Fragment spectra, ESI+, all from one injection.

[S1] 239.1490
57.070|0.049 (C4H9+)
59.895|0.033
60.081|0.040
73.029|0.186 (C3H5O2+)
81.919|0.036
89.060|1.000 (C4H9O2+)
105.034|0.273 (C7H5O+)
111.006|0.037
133.086|0.376 (C6H13O3+)
163.075|0.160
170.914|0.071
177.112|0.054 (C8H17O4+ loss of C2H6O2)
190.207|0.040
193.931|0.157
195.123|0.233 (C8H19O5+ loss of C2H4O)
209.866|0.048
237.117|0.043
Best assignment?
Likely formula C10H22O6 ([M+H]+, ion C10H23O6+). Class: Organooxygen compounds. Elutes at 1.6 min.
Possible structures for C10H22O6 [M+H]+ (probability): pentaethylene glycol, OCCOCCOCCOCCOCCO (30%); other (70%)

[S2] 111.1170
55.055|0.237 (C4H7+ loss of C4H8)
67.055|0.031
69.070|1.000 (C5H9+ loss of C3H6)
70.074|0.054
70.942|0.043
77.999|0.086
83.086|0.034
87.004|0.309
88.004|0.079
89.002|0.030
111.117|0.021 (precursor)
Best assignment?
Ion formula C8H15+; adduct and structure open. Elutes at 2.2 min.

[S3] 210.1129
80.948|0.174
83.930|0.059
87.044|0.480 (C4H7O2+)
89.060|0.159
93.070|0.034
95.049|0.033
105.034|0.546 (C7H5O+)
113.964|0.031
127.956|0.052
131.071|0.043 (C6H11O3+ loss of C5H5N)
133.086|0.080
133.101|0.044 (C10H13+ loss of CH3NO3)
142.967|0.059
145.967|0.181
147.117|0.033
149.060|1.000 (C9H9O2+ loss of C2H7NO)
150.063|0.070
151.039|0.039
151.112|0.052 (C10H15O+ loss of CHNO2)
163.977|0.139
175.097|0.160
176.100|0.033
186.994|0.039
192.102|0.048 (C11H14NO2+ loss of H2O)
193.930|0.035
195.124|0.060
205.867|0.030
210.113|0.131 (precursor)
Identity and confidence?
Ion formula C11H16NO3+; adduct and structure open. Elutes at 0.3 min.

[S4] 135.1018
58.039|0.069
59.050|0.130 (C3H7O+ loss of C3H8O2)
59.971|0.065
62.982|0.063
73.029|0.082 (C3H5O2+ loss of C3H10O)
73.065|1.000 (C4H9O+ loss of C2H6O2)
79.054|0.080
89.060|0.218 (C4H9O2+ loss of C2H6O)
91.054|0.290
103.900|0.070
What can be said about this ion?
Likely formula C6H14O3 ([M+H]+, ion C6H15O3+). Elutes at 3.0 min.
Possible structures for C6H14O3 [M+H]+ (probability): 2-(2-Ethoxyethoxy)ethanol, CCOCCOCCO (61%); other (39%)

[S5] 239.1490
53.047|0.021
59.050|0.028
67.055|0.020
73.029|0.226 (C3H5O2+)
73.065|0.032
81.070|0.023
84.960|0.032
87.044|0.067 (C4H7O2+)
89.060|1.000 (C4H9O2+)
90.063|0.036
100.112|0.029
112.090|0.021
120.850|0.021
133.086|0.415 (C6H13O3+)
134.090|0.032
136.905|0.041
151.097|0.024
163.076|0.023
170.914|0.045
171.923|0.027
175.097|0.027
177.113|0.058 (C8H17O4+ loss of C2H6O2)
193.931|0.074
195.123|0.320 (C8H19O5+ loss of C2H4O)
209.851|0.023
211.941|0.044
215.912|0.030
239.149|0.062 (precursor)
Identity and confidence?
Ion formula C10H23O6+; adduct and structure open. Possibly formed in the source. Elutes at 0.1 min.

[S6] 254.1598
55.965|0.027
59.050|0.028
64.898|0.027
87.044|1.000 (C4H7O2+)
88.048|0.068
89.060|0.308 (C4H9O2+)
113.963|0.035
131.071|0.124 (C6H11O3+)
132.970|0.060
133.086|0.142 (C6H13O3+)
167.085|0.239
176.933|0.062
177.112|0.054 (C8H17O4+ loss of C2H7NO2)
195.054|0.040
204.193|0.034
212.000|0.037
213.923|0.069
219.123|0.052 (C10H19O5+ loss of H2O + NH3)
232.923|0.069
236.940|0.037
239.149|0.175
250.934|0.048
What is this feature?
Likely formula C10H20O6 ([M+NH4]+, ion C10H24NO6+). Elutes at 0.1 min.
Possible structures for C10H20O6 [M+NH4]+ (probability): O=CCOCCOCCOCCOCCO (30%); 1,4,7,10,13-pentaoxacyclopentadecan-2-ol, OC1COCCOCCOCCOCCO1 (7%); methyl 3-[2-[2-(2-hydroxyethoxy)ethoxy]ethoxy]propanoate, COC(=O)CCOCCOCCOCCO (3%); other (60%)

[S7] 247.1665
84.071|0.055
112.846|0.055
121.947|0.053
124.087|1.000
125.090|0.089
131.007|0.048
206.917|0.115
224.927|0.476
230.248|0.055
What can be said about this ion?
Unknown. Elutes at 2.3 min.

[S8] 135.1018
55.935|0.117
55.998|0.038
59.050|0.050 (C3H7O+ loss of C3H8O2)
65.926|0.043
70.053|0.036
72.937|0.111
73.029|0.194 (C3H5O2+ loss of C3H10O)
73.065|1.000 (C4H9O+ loss of C2H6O2)
74.068|0.053
79.054|0.050
89.060|0.127 (C4H9O2+ loss of C2H6O)
90.948|0.108
91.054|0.215
93.070|0.059
97.008|0.063
107.049|0.040
107.086|0.065
126.006|0.044
Which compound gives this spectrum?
Likely formula C6H14O3 ([M+H]+, ion C6H15O3+). Elutes at 0.7 min.

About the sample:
Instrument: Q Exactive
Study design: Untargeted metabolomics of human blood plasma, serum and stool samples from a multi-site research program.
Run type: blank
Project: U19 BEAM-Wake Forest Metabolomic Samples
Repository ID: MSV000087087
